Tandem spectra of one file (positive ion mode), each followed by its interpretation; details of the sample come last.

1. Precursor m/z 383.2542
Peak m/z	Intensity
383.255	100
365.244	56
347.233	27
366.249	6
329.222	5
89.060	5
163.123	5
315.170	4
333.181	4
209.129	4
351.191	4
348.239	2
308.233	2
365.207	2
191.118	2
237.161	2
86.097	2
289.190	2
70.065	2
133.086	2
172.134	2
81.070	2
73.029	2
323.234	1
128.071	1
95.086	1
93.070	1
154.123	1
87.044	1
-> Likely formula C20H34N2O5 ([M+H]+, ion C20H35N2O5+). Confidence 0.86. Eluted at 2.3 min.
Structure candidates for C20H34N2O5 [M+H]+, most likely first: CCCCCC(O)c1c(C=CC(O)C(O)CCCC(=O)OC)nc(C)n1C (0.18); CC1(C(O)CCN2C(=O)NC(=O)C2CCCCCCC(=O)O)CCCCC1 (0.06); CC1(CCCCCCC(=O)O)C(=O)NC(=O)N1CCC(O)C1CCCCC1 (0.06); CC1CCC(C(O)CCn2c(CCCCCCC(=O)O)c(O)[nH]c2=O)CC1 (0.04); none of these (0.66)

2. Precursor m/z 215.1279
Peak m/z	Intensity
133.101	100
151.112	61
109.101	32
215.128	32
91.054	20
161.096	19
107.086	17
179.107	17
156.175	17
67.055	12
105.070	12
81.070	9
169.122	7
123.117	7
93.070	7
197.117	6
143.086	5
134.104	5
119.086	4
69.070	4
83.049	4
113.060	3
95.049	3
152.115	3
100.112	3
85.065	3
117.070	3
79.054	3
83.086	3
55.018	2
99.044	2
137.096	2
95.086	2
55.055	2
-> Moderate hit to 2-Undecenedioic acid, O=C(O)C=CCCCCCCCC(=O)O; C11H18O4 as [M+H]+. The formula is firmer than the structure. Lipid shorthand: FA 11:2;O2. Eluted at 2.3 min.

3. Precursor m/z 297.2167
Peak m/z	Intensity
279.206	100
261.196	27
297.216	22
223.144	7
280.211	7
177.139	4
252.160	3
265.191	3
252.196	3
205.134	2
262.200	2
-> Likely formula C16H28N2O3 ([M+H]+, ion C16H29N2O3+). Confidence 0.79. Eluted at 2.3 min.

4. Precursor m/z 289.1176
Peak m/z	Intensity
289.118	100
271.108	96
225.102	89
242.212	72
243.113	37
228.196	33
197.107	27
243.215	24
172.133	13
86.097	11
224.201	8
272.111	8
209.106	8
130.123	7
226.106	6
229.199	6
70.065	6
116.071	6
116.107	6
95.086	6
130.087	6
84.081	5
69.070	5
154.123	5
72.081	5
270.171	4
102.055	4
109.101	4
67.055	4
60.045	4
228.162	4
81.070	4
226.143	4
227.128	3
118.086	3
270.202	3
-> Likely formula C15H16N2O4 ([M+H]+, ion C15H17N2O4+). Confidence 0.90. Eluted at 2.1 min.
Structure candidates for C15H16N2O4 [M+H]+, most likely first: Apaziquone, Cn1c(C=CCO)c(CO)c2c1C(=O)C=C(N1CC1)C2=O (0.25); none of these (0.75)

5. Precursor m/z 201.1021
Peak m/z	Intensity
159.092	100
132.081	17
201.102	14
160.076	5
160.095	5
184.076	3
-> Composition C12H13N2O+; not identified further. Confidence 0.99. Eluted at 2.3 min.

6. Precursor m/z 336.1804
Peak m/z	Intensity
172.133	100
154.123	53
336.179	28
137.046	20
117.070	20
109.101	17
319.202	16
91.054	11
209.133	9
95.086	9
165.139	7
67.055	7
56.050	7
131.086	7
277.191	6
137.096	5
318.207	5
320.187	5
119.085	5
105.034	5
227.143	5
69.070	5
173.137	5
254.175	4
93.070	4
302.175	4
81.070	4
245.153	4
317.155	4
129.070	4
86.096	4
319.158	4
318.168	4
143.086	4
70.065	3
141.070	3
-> Composition C18H26NO5+; not identified further. Confidence 1.00. Eluted at 2.2 min.

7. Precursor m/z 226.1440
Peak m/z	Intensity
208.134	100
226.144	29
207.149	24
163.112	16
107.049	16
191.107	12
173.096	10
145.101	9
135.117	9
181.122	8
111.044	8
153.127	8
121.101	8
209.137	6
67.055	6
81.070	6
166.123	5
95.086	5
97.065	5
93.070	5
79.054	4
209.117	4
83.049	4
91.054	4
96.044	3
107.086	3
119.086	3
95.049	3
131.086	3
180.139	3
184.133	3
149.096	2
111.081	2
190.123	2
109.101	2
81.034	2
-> Composition C12H20NO3+; not identified further. Confidence 0.97. Eluted at 2.1 min.

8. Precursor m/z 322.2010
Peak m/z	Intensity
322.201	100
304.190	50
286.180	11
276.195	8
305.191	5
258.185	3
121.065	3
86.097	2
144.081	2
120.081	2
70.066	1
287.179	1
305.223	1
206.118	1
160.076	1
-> Composition C18H28NO4+; not identified further. Confidence 1.00. Eluted at 2.2 min.

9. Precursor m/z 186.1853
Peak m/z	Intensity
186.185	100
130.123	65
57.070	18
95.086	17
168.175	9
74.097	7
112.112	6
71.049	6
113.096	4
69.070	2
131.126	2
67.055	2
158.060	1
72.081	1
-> Composition C11H24NO+; not identified further. Confidence 0.99. Eluted at 2.2 min.

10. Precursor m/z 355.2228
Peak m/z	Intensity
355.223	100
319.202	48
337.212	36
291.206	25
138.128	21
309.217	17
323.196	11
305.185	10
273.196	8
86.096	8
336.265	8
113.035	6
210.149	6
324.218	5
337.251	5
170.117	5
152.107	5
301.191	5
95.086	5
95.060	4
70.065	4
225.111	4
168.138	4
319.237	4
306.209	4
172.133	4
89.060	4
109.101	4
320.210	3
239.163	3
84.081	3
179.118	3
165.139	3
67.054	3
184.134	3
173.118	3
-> Likely formula C18H30N2O5 ([M+H]+, ion C18H31N2O5+). Confidence 0.84. Eluted at 2.3 min.

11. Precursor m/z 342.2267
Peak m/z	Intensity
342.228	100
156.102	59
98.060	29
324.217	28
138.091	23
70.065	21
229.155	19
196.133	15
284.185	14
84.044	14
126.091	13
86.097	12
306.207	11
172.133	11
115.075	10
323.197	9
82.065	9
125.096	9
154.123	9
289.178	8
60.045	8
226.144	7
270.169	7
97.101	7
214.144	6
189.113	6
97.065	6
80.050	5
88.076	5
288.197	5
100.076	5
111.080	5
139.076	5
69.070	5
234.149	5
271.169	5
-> Tentative composition C18H32NO5+. Confidence 0.83. Eluted at 2.1 min.

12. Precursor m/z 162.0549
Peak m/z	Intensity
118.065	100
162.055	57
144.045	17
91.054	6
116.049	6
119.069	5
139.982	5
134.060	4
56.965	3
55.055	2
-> Level 2: Indole-3-carboxylic acid | C9H7NO2 | [M+H]+ | O=C(O)c1c[nH]c2ccccc12. (Organoheterocyclic compounds > Indoles and derivatives). Eluted at 2.2 min.

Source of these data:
Source given for the study: environmental samples
Acquired on: Q Exactive
Preparation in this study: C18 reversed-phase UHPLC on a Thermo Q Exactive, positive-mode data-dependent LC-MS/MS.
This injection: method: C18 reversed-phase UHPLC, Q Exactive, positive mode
Data set: EMP 500 Metabolomics
MassIVE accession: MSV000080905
